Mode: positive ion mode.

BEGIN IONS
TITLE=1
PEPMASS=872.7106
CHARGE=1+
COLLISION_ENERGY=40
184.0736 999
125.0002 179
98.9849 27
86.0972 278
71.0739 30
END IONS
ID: Level 3: PC 42:1 | C50H98NO8P | [M+H]+. Sum composition; the individual chains are not resolved. tR 487 s.
Annotated peaks: 184.0736 = C5H15NO4P+; 125.0002 = C2H6O4P+; 86.0972 = C5H12N+

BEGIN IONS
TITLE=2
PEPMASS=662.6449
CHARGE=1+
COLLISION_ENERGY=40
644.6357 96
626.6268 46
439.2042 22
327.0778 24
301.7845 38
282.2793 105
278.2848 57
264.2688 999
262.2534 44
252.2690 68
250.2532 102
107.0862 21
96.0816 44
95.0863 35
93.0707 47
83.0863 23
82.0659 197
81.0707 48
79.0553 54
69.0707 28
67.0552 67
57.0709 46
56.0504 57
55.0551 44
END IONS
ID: Lipid: Cer 18:1;O2/25:1 (C43H83NO3, [M+H]+). tR 488 s.
Annotated peaks: 644.6357 = C43H82NO2+ (loss of H2O); 626.6268 = C43H80NO+ (loss of 2 H2O); 96.0816 = C6H10N+; 93.0707 = C7H9+; 82.0659 = C5H8N+; 81.0707 = C6H9+; 79.0553 = C6H7+; 67.0552 = C5H7+; 57.0709 = C4H9+; 56.0504 = C3H6N+; 55.0551 = C4H7+

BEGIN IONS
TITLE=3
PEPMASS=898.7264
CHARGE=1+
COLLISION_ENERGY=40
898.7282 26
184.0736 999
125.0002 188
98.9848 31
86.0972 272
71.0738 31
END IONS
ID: PC 44:2, C52H100NO8P, [M+H]+; phosphatidylcholine by its class-specific fragments. tR 488 s.
Annotated peaks: 898.7282 = C52H101NO8P+ precursor; 184.0736 = C5H15NO4P+; 125.0002 = C2H6O4P+; 86.0972 = C5H12N+

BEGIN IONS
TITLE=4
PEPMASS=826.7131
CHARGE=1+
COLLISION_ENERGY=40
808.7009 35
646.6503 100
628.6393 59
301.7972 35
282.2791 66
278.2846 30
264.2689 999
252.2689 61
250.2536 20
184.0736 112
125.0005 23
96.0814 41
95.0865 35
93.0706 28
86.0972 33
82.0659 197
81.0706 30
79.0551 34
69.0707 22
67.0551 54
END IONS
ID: Fragments are those of a hexosylceramide. Mass fits HexCer 18:1;O2/25:0, C49H95NO8, as [M+H]+. tR 489 s.
Annotated peaks: 96.0814 = C6H10N+; 82.0659 = C5H8N+; 67.0551 = C5H7+

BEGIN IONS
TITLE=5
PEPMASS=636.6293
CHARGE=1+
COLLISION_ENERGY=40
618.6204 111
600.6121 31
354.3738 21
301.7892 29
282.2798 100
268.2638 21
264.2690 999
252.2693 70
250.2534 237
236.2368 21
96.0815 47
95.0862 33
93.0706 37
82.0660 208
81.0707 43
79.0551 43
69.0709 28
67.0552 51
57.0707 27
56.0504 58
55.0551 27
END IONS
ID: ceramide; Cer 18:1;O2/23:0; C41H81NO3; [M+H]+. Double-bond positions are not determined. tR 489 s.
Annotated peaks: 618.6204 = C41H80NO2+ (loss of H2O); 282.2798 = C18H36NO+; 252.2693 = C17H34N+; 96.0815 = C6H10N+; 82.0660 = C5H8N+; 81.0707 = C6H9+; 79.0551 = C6H7+; 67.0552 = C5H7+; 56.0504 = C3H6N+

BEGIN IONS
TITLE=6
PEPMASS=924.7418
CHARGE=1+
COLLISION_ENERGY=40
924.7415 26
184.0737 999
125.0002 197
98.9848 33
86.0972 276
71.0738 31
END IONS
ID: PC 46:3, C54H102NO8P, [M+H]+; phosphatidylcholine by its class-specific fragments. tR 489 s.
Annotated peaks: 924.7415 = C54H103NO8P+ precursor; 184.0737 = C5H15NO4P+; 125.0002 = C2H6O4P+; 86.0972 = C5H12N+

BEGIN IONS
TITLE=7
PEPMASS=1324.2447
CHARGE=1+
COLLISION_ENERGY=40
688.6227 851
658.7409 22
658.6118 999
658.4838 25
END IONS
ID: Not annotated. tR 489 s.

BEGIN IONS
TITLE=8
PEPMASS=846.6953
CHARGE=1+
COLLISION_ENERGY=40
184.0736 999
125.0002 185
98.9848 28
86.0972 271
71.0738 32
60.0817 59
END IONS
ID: Fragments are those of a phosphatidylcholine. Mass fits PC 40:0, C48H96NO8P, as [M+H]+. Only the total of carbons and double bonds is known. tR 490 s.
Annotated peaks: 184.0736 = C5H15NO4P+; 125.0002 = C2H6O4P+; 86.0972 = C5H12N+; 60.0817 = C3H10N+

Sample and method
Sample origin: Homo sapiens
Acquired on: Thermo Q Exactive HF hybrid Orbitrap
Study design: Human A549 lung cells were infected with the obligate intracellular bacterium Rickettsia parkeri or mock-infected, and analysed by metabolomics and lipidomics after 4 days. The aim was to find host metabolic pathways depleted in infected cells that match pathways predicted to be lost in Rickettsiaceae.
This injection: strain: A549; material: A549 cells; treatment: mock infection (DMEM only); time: 4 days
Project: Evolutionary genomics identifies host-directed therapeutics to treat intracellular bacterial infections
